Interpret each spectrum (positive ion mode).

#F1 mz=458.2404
70.065 100 C4H8N+
72.081 21 C4H10N+
84.081 24 C5H10N+
86.096 5 C5H12N+
127.087 40 C6H11N2O+
136.076 6 C8H10NO+
155.081 21 C7H11N2O2+
159.092 5 C10H11N2+
188.071 13 C11H10NO2+
205.097 11 C11H13N2O2+
220.097 5 C12H14NO3+
254.150 4 C12H20N3O3+
302.150 69 C16H20N3O3+
359.171 10 C18H23N4O4+ (loss of C5H9NO)
Ion C23H32N5O5+, likely [M+H]+ of C23H31N5O5; structure open. Likely class: Polypeptides. Confidence 1.00. Observed at 247 s.
Candidates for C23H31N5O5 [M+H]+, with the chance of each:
20% CC(C)C(N)C(=O)NCC(=O)N1CCCC1C(=O)NC(Cc1c[nH]c2ccccc12)C(=O)O (in silico)
80% something else

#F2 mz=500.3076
70.065 68 C4H8N+
86.060 5 C4H8NO+
86.096 36 C5H12N+
127.087 75 C6H11N2O+
155.081 45 C7H11N2O2+
183.149 10 C10H19N2O+
187.144 44 C9H19N2O2+
215.139 8 C10H19N2O3+
229.155 100 C11H21N2O3+
238.119 5 C11H16N3O3+
240.171 5 C12H22N3O2+
256.129 6 C11H18N3O4+
286.176 84 C13H24N3O4+
323.208 5
Ion C23H42N5O7+, likely [M+H]+ of C23H41N5O7; structure open. Likely class: Polypeptides. Confidence 0.99. Observed at 246 s.

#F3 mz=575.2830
127.087 62 C6H11N2O+
155.082 28 C7H11N2O2+
194.093 6 C9H12N3O2+
220.108 7 C11H14N3O2+
238.119 10 C11H16N3O3+
256.129 10 C11H18N3O4+
263.139 100 C14H19N2O3+
269.125 5 C11H17N4O4+
295.141 10 C13H19N4O4+
313.151 10 C13H21N4O5+
320.161 33 C16H22N3O4+
403.199 5 C20H27N4O5+
417.214 5 C21H29N4O5+
575.282 20 C27H39N6O8+ precursor
Ion C27H39N6O8+, likely [M+H]+ of C27H38N6O8; structure open. Likely class: Polypeptides. Confidence 0.99. Observed at 228 s.
Candidates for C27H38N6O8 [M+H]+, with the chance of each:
16% CC(O)C(NC(=O)C1CCCN1C(=O)CN)C(=O)NCC(=O)N1CCCC1C(=O)NC(Cc1ccccc1)C(=O)O (in silico)
84% something else

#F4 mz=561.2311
86.060 52 C4H8NO+
120.081 49 C8H10N+
143.081 33 C6H11N2O2+
171.077 100 C7H11N2O3+
188.104 55
214.119 11 C9H16N3O3+
242.114 86 C10H16N3O4+
260.124 12 C10H18N3O5+
273.123 10 C15H17N2O3+
311.135 13 C13H19N4O5+
357.141 26 C14H21N4O7+
414.163 25 C16H24N5O8+
458.274 11
533.235 19 C24H33N6O8+ (loss of CO)
Ion C25H33N6O9+, likely [M+H]+ of C25H32N6O9; structure open. Likely class: Carboxylic acids and derivatives. Confidence 0.97. Observed at 234 s.
Candidates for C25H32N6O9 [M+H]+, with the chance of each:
22% CC1NC(=O)CNC(=O)C2CC(O)CN2C(=O)C(Cc2ccccc2)NC(=O)CNC(=O)C(CC(=O)O)NC1=O (in silico)
78% something else

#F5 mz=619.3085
86.060 20 C4H8NO+
86.096 21 C5H12N+
120.081 10 C8H10N+
132.065 17 C5H10NO3+
143.081 20 C6H11N2O2+
171.076 100 C7H11N2O3+
177.102 14 C10H13N2O+
188.103 29 C7H14N3O3+
256.166 17 C12H22N3O3+
284.161 75 C13H22N3O4+
375.167 9
415.219 47 C18H31N4O7+
460.255 30
488.249 34 C24H34N5O6+
Ion C29H43N6O9+, likely [M+H]+ of C29H42N6O9; structure open. Confidence 1.00. Observed at 247 s.
Candidates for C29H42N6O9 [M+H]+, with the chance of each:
12% CC(C)CC(NC(=O)CNC(=O)C1CC(O)CN1C(=O)C(Cc1ccccc1)NC(=O)CN)C(=O)N1CC(O)CC1C(=O)O (in silico)
3% CCC(C)C(NC(=O)CNC(=O)C1CC(O)CN1C(=O)C(Cc1ccccc1)NC(=O)CN)C(=O)N1CC(O)CC1C(=O)O (in silico)
85% something else

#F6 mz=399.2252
70.065 100 C4H8N+
86.060 12 C4H8NO+
86.096 10 C5H12N+
125.071 12 C6H9N2O+
127.087 23 C6H11N2O+
143.082 10 C6H11N2O2+
155.082 11 C7H11N2O2+
159.092 7 C10H11N2+
171.077 12 C7H11N2O3+
183.150 7 C10H19N2O+
229.156 73 C11H21N2O3+
256.146 7
284.141 6
286.178 10
Ion C18H31N4O6+, likely [M+H]+ of C18H30N4O6; structure open. Confidence 0.99. Observed at 231 s.

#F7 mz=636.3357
127.087 34 C6H11N2O+
155.082 28 C7H11N2O2+
169.134 25 C9H17N2O+
183.150 9 C10H19N2O+
215.140 100 C10H19N2O3+
254.151 5 C12H20N3O3+
266.115 15
272.162 54
337.188 48 C16H25N4O4+
337.225 8
365.183 16 C17H25N4O5+
394.210 6
422.206 30 C21H30N2O7+•
468.284 6
Ion C29H46N7O9+, likely [M+H]+ of C29H45N7O9; structure open. Likely class: Polypeptides. Confidence 0.95. Observed at 236 s.
Candidates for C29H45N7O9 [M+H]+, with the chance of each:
15% CC(C)C(NC(=O)C1CCCN1C(=O)CNC(=O)C(NC(=O)C1CCCN1C(=O)CNC(=O)C1CCC(=O)N1)C(C)C)C(=O)O (in silico)
85% something else

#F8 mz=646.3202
127.087 34 C6H11N2O+
155.081 21 C7H11N2O2+
171.113 13 C8H15N2O2+
181.097 11 C9H13N2O2+
238.119 22 C11H16N3O3+
256.129 15 C11H18N3O4+
263.139 100 C14H19N2O3+
309.156 12 C14H21N4O4+
320.161 43
327.167 12 C14H23N4O5+
366.177 34
384.188 35 C16H26N5O6+
518.260 26 C25H36N5O7+
646.318 42 C30H44N7O9+ precursor
Ion C30H44N7O9+, likely [M+H]+ of C30H43N7O9; structure open. Confidence 0.99. Observed at 234 s.
Candidates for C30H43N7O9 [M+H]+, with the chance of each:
11% CC(N)C(=O)NCC(=O)N1CCCC1C(=O)NC(C(=O)NCC(=O)N1CCCC1C(=O)NC(Cc1ccccc1)C(=O)O)C(C)O (in silico)
89% something else

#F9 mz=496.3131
70.065 100 C4H8N+
86.096 13 C5H12N+
127.087 52 C6H11N2O+
155.081 32 C7H11N2O2+
181.097 5 C9H13N2O2+
183.149 66 C10H19N2O+
211.144 13 C11H19N2O2+
229.155 64 C11H21N2O3+
268.166 17 C13H22N3O3+
286.176 59 C13H24N3O4+
409.245 8 C20H33N4O5+ (loss of C4H9NO)
496.312 14 C24H42N5O6+ precursor
Ion C24H42N5O6+, likely [M+H]+ of C24H41N5O6; structure open. Likely class: Polypeptides. Confidence 0.99. Observed at 247 s.

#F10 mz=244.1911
57.070 36 C4H9+
69.070 4 C5H9+
72.081 6 C4H10N+
84.081 21 C5H10N+
86.096 40 C5H12N+
88.039 13 C3H6NO2+
98.096 6 C6H12N+
130.086 15 C6H12NO2+
140.143 100 C9H18N+
186.149 92 C10H20NO2+ (loss of C3H6O)
Ion C13H26NO3+, likely [M+H]+ of C13H25NO3; structure open. Likely class: Carboxylic acids and derivatives. Confidence 1.00. Observed at 224 s.

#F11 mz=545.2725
127.086 62 C6H11N2O+
155.081 32 C7H11N2O2+
208.108 10 C10H14N3O2+
212.103 4 C9H14N3O3+
226.119 9 C10H16N3O3+
255.145 6 C11H19N4O3+
263.139 100 C14H19N2O3+
283.140 15 C12H19N4O4+
320.160 32 C16H22N3O4+
380.193 5 C17H26N5O5+
545.271 28 C26H37N6O7+ precursor
Ion C26H37N6O7+, likely [M+H]+ of C26H36N6O7; structure open. Likely class: Polypeptides. Confidence 1.00. Observed at 228 s.
Candidates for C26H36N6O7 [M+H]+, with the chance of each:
19% CC(NC(=O)C1CCCN1C(=O)CN)C(=O)NCC(=O)N1CCCC1C(=O)NC(Cc1ccccc1)C(=O)O (in silico)
81% something else

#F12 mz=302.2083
69.070 5 C5H9+
75.055 24 C2H7N2O+
86.060 7 C4H8NO+
86.096 100 C5H12N+
132.102 9 C6H14NO2+
143.118 65 C7H15N2O+
Ion C14H28N3O4+, likely [M+H]+ of C14H27N3O4; structure open. Confidence 0.98. Observed at 234 s.
Candidates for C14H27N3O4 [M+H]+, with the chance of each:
17% Gly-Ile-Ile, CCC(C)C(NC(=O)C(NC(=O)CN)C(C)CC)C(=O)O
5% Gly-Leu-Ile, CCC(C)C(NC(=O)C(CC(C)C)NC(=O)CN)C(=O)O
4% Gly-Ile-Leu, CCC(C)C(NC(=O)CN)C(=O)NC(CC(C)C)C(=O)O
74% something else

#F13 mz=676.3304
86.060 34 C4H8NO+
86.096 15 C5H12N+
143.081 19 C6H11N2O2+
171.076 83 C7H11N2O3+
177.102 14 C10H13N2O+
188.103 41 C7H14N3O3+
189.087 100 C7H13N2O4+
256.166 19 C12H22N3O3+
284.161 47
341.182 12
375.167 12 C18H23N4O5+
460.255 44
472.240 35 C20H34N5O8+
488.250 54
Ion C31H46N7O10+, likely [M+H]+ of C31H45N7O10; structure open. Likely class: Carboxylic acids and derivatives. Confidence 0.99. Observed at 239 s.

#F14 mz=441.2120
70.065 8 C4H8N+
197.090 32 C7H14N2NaO3+
294.143 100 C12H21N3NaO4+
441.211 35 C21H30N4NaO5+ precursor
Ion C21H30N4NaO5+, likely [M+Na]+ of C21H30N4O5; structure open. Likely class: Polypeptides. Another ion of the same compound would help confirm this. Confidence 0.91. Observed at 241 s.

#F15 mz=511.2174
70.065 6 C4H8N+
72.081 10 C4H10N+
84.081 4 C5H10N+
239.184 95 C10H24N4NaO+
259.106 5 C12H16N2NaO3+
375.200 100 C17H28N4NaO4+
511.215 24 C24H32N4NaO7+ precursor
Ion C24H32N4NaO7+, likely [M+Na]+ of C24H32N4O7; structure open. Confidence 0.97. Observed at 247 s.
Candidates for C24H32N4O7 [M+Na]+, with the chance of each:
43% Cepaciachelin, NCCCCNC(=O)C(CCCCNC(=O)c1cccc(O)c1O)NC(=O)c1cccc(O)c1O
57% something else

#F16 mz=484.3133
70.065 89 C4H8N+
72.081 38 C4H10N+
86.096 19 C5H12N+
127.087 83 C6H11N2O+
129.102 9 C6H13N2O+
155.082 48 C7H11N2O2+
169.134 9 C9H17N2O+
171.149 28 C9H19N2O+
183.149 6 C10H19N2O+
199.144 9 C10H19N2O2+
203.103 7 C8H15N2O4+
229.155 100 C11H21N2O3+
286.176 95 C13H24N3O4+
484.313 7 C23H42N5O6+ precursor
Ion C23H42N5O6+, likely [M+H]+ of C23H41N5O6; structure open. Likely class: Polypeptides. Confidence 1.00. Observed at 239 s.

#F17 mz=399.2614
70.065 100 C4H8N+
86.096 18 C5H12N+
127.087 34 C6H11N2O+
155.082 17 C7H11N2O2+
183.149 8 C10H19N2O+
229.155 86 C11H21N2O3+
286.177 17 C13H24N3O4+
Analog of diprotin A (CCC(C)C(N)C(=O)N1CCCC1C(=O)NC(C(=O)O)C(C)CC); mass difference +57.0215, +C2H3NO. Likely C19H34N4O5, observed as [M+H]+. The scaffold is a hypothesis. Observed at 229 s.

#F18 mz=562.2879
86.060 51 C4H8NO+
86.096 29 C5H12N+
120.081 41 C8H10N+
132.066 38 C5H10NO3+
171.077 100 C7H11N2O3+
172.080 30
261.124 24 C14H17N2O3+
262.127 23
284.161 53 C13H22N3O4+
285.164 46 C22H21+
318.145 38 C16H20N3O4+
319.148 57 C11H21N5O6+•
404.238 76 C18H34N3O7+
432.233 51 C19H34N3O8+
Ion C27H40N5O8+, likely [M+H]+ of C27H39N5O8; structure open. Likely class: Carboxylic acids and derivatives. Confidence 1.00. Observed at 238 s.

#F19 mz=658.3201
120.081 17 C8H10N+
127.087 14 C6H11N2O+
171.077 34 C7H11N2O3+
231.113 16 C13H15N2O2+
268.130 21
285.156 24 C12H21N4O4+
318.145 33
387.203 32 C20H27N4O4+
396.188 15 C17H26N5O6+
415.198 25
433.209 18 C21H29N4O6+
515.260 17 C25H35N6O6+
530.260 69 C26H36N5O7+
543.255 100 C26H35N6O7+
Ion C31H44N7O9+, likely [M+H]+ of C31H43N7O9; structure open. Likely class: Polypeptides. Confidence 0.99. Observed at 229 s.

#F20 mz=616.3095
115.087 12 C5H11N2O+
127.087 36 C6H11N2O+
141.102 10 C7H13N2O+
155.081 22 C7H11N2O2+
169.097 8 C8H13N2O2+
226.119 33 C10H16N3O3+
263.139 100 C14H19N2O3+
269.161 15 C12H21N4O3+
297.156 13 C13H21N4O4+
320.161 43
326.182 17
354.177 42 C15H24N5O5+
488.249 27 C24H34N5O6+
616.308 19 C29H42N7O8+ precursor
Ion C29H42N7O8+, likely [M+H]+ of C29H41N7O8; structure open. Likely class: Polypeptides. Confidence 1.00. Observed at 234 s.
Candidates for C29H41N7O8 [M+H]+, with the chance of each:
11% CC(N)C(=O)NCC(=O)N1CCCC1C(=O)NC(C)C(=O)NCC(=O)N1CCCC1C(=O)NC(Cc1ccccc1)C(=O)O (in silico)
89% something else

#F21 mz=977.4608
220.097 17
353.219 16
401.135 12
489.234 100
No annotation. Observed at 243 s.

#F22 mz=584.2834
127.087 50 C6H11N2O+
155.081 24 C7H11N2O2+
188.071 8 C11H10NO2+
205.097 9 C11H13N2O2+
208.108 8 C10H14N3O2+
226.119 6 C10H16N3O3+
283.140 9 C12H19N4O4+
302.150 100 C16H20N3O3+
359.171 27 C18H23N4O4+
380.193 6 C17H26N5O5+
584.280 21 C28H38N7O7+ precursor
Ion C28H38N7O7+, likely [M+H]+ of C28H37N7O7; structure open. Likely class: Polypeptides. Confidence 1.00. Observed at 237 s.
Candidates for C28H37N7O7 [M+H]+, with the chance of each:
11% CC(NC(=O)C1CCCN1C(=O)CN)C(=O)NCC(=O)N1CCCC1C(=O)NC(Cc1c[nH]c2ccccc12)C(=O)O (in silico)
89% something else

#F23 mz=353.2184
70.065 16 C4H8N+
72.081 87 C4H10N+
84.081 100 C5H10N+
86.096 10 C5H12N+
89.107 25 C4H13N2+
110.072 6 C5H8N3+
129.102 70 C6H13N2O+
137.024 13 C7H5O3+
183.150 4 C10H19N2O+
200.176 9 C10H22N3O+
217.203 34 C10H25N4O+
353.220 9 C17H29N4O4+ precursor
Ion C17H29N4O4+, likely [M+H]+ of C17H28N4O4; structure open. Likely class: Carboxylic acids and derivatives. Confidence 0.99. Observed at 246 s.
Candidates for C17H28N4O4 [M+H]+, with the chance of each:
13% NCCCCNC(=O)C(N)CCCCNC(=O)c1cccc(O)c1O (in silico)
87% something else

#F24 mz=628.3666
86.060 26 C4H8NO+
86.096 73 C5H12N+
143.118 57 C7H15N2O+
189.087 100 C7H13N2O4+
211.181 36 C12H23N2O+
228.134 23 C10H18N3O3+
229.155 37 C11H21N2O3+
239.176 22 C13H23N2O2+
299.209 24 C14H27N4O3+
327.203 50 C15H27N4O4+
341.219 27 C16H29N4O4+
359.193 40 C15H27N4O6+
412.293 65 C20H38N5O4+
440.288 48 C21H38N5O5+
Ion C28H50N7O9+, likely [M+H]+ of C28H49N7O9; structure open. Confidence 0.96. Observed at 244 s.

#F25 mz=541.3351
72.081 27 C4H10N+
86.096 5 C5H12N+
127.087 29 C6H11N2O+
129.102 18 C6H13N2O+
155.082 18 C7H11N2O2+
157.097 6 C7H13N2O2+
183.149 7 C10H19N2O+
211.144 5 C11H19N2O2+
229.155 100 C11H21N2O3+
286.177 45 C13H24N3O4+
313.188 5 C14H25N4O4+
385.245 13 C18H33N4O5+
Ion C25H45N6O7+, likely [M+H]+ of C25H44N6O7; structure open. Confidence 0.99. Observed at 246 s.

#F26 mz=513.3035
70.065 42 C4H8N+
72.081 8 C4H10N+
86.096 4 C5H12N+
127.087 19 C6H11N2O+
129.102 19 C6H13N2O+
155.082 12 C7H11N2O2+
157.097 6 C7H13N2O2+
229.155 100 C11H21N2O3+
286.177 24 C13H24N3O4+
357.213 9 C16H29N4O5+
Ion C23H41N6O7+, likely [M+H]+ of C23H40N6O7; structure open. Likely class: Polypeptides. Confidence 0.99. Observed at 227 s.

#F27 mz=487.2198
70.065 21 C4H8N+
72.081 100 C4H10N+
82.065 11 C5H8N+
84.081 49 C5H10N+
89.107 28 C4H13N2+
136.039 21 C7H6NO2+
137.023 11 C7H5O3+
190.086 13 C11H12NO2+
218.081 76 C12H12NO3+
219.113 29 C12H15N2O2+
220.097 7 C12H14NO3+
235.108 11 C12H15N2O3+
351.203 13 C17H27N4O4+
487.218 10 C24H31N4O7+ precursor
Ion C24H31N4O7+, likely [M+H]+ of C24H30N4O7; structure open. Likely class: Benzene and substituted derivatives. Confidence 0.95. Observed at 244 s.

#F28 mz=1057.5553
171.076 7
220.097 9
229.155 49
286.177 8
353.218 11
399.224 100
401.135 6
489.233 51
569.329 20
No confident match or formula. Observed at 245 s.

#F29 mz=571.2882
127.087 100 C6H11N2O+
128.090 24
155.082 40 C7H11N2O2+
156.085 12
234.124 7 C12H16N3O2+
252.134 9 C12H18N3O3+
253.138 7
263.139 37 C14H19N2O3+
264.142 34
309.156 12 C14H21N4O4+
310.159 13 C23H20N+
321.164 7
417.214 7 C21H29N4O5+
418.216 18 C16H30N6O7+•
Ion C28H39N6O7+, likely [M+H]+ of C28H38N6O7; structure open. Confidence 1.00. Observed at 237 s.
Candidates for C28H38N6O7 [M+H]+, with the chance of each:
11% NCC(=O)N1CCCC1C(=O)N1CCCC1C(=O)NCC(=O)N1CCCC1C(=O)NC(Cc1ccccc1)C(=O)O (in silico)
89% something else

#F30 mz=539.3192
72.081 13 C4H10N+
127.086 100 C6H11N2O+
155.081 60 C7H11N2O2+
169.133 11 C9H17N2O+
212.103 5 C9H14N3O3+
226.155 5 C11H20N3O2+
229.155 97 C11H21N2O3+
236.139 15 C12H18N3O2+
254.150 12 C12H20N3O3+
283.177 9 C13H23N4O3+
286.176 64 C13H24N3O4+
311.172 18 C14H23N4O4+
539.317 29 C25H43N6O7+ precursor
Ion C25H43N6O7+, likely [M+H]+ of C25H42N6O7; structure open. Likely class: Polypeptides. Confidence 0.98. Observed at 240 s.

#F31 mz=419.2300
70.065 82 C4H8N+
72.081 32 C4H10N+
116.071 12 C5H10NO2+
120.081 28 C8H10N+
127.087 100 C6H11N2O+
143.045 5 C5H7N2O3+
155.082 57 C7H11N2O2+
169.134 6 C9H17N2O+
226.155 7 C11H20N3O2+
254.150 10 C12H20N3O3+
263.139 16 C14H19N2O3+
274.119 7 C14H16N3O3+
Ion C21H31N4O5+, likely [M+H]+ of C21H30N4O5; structure open. Confidence 0.99. Observed at 238 s.
Candidates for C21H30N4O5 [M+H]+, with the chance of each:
16% CC(C)C(NC(=O)C1CCCN1C(=O)CN)C(=O)NC(Cc1ccccc1)C(=O)O (in silico)
84% something else

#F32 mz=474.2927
70.065 28 C4H8N+
74.060 16 C3H8NO+
86.096 100 C5H12N+
127.087 15 C6H11N2O+
143.118 22 C7H15N2O+
169.134 15 C9H17N2O+
184.108 12 C8H14N3O2+
187.144 17 C9H19N2O2+
200.128 11 C10H18NO3+
212.103 32 C9H14N3O3+
230.114 24 C9H16N3O4+
245.186 13 C12H25N2O3+
297.192 33 C14H25N4O3+
325.187 15 C15H25N4O4+
Ion C21H40N5O7+, likely [M+H]+ of C21H39N5O7; structure open. Confidence 0.97. Observed at 234 s.

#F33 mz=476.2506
70.065 100 C4H8N+
72.081 10 C4H10N+
120.081 24 C8H10N+
127.087 30 C6H11N2O+
155.081 15 C7H11N2O2+
169.134 7 C9H17N2O+
197.129 11 C10H17N2O2+
198.132 8
217.134 48 C13H17N2O+
223.108 18 C11H15N2O3+
245.129 15 C14H17N2O2+
320.161 48 C16H22N3O4+
373.224 7 C20H29N4O3+
377.182 11 C18H25N4O5+ (loss of C5H9NO)
Ion C23H34N5O6+, likely [M+H]+ of C23H33N5O6; structure open. Likely class: Polypeptides. Confidence 0.92. Observed at 239 s.
Candidates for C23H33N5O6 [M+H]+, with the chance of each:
18% CC(C)C(NC(=O)CN)C(=O)N1CCCC1C(=O)NCC(=O)NC(Cc1ccccc1)C(=O)O (in silico)
82% something else

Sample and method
Organism: Burkholderia
Acquired on: Orbitrap ID-X
Medium: 2S4G
Method: Orbitrap ID-X LC-MS/MS
Extract: butanol
Project: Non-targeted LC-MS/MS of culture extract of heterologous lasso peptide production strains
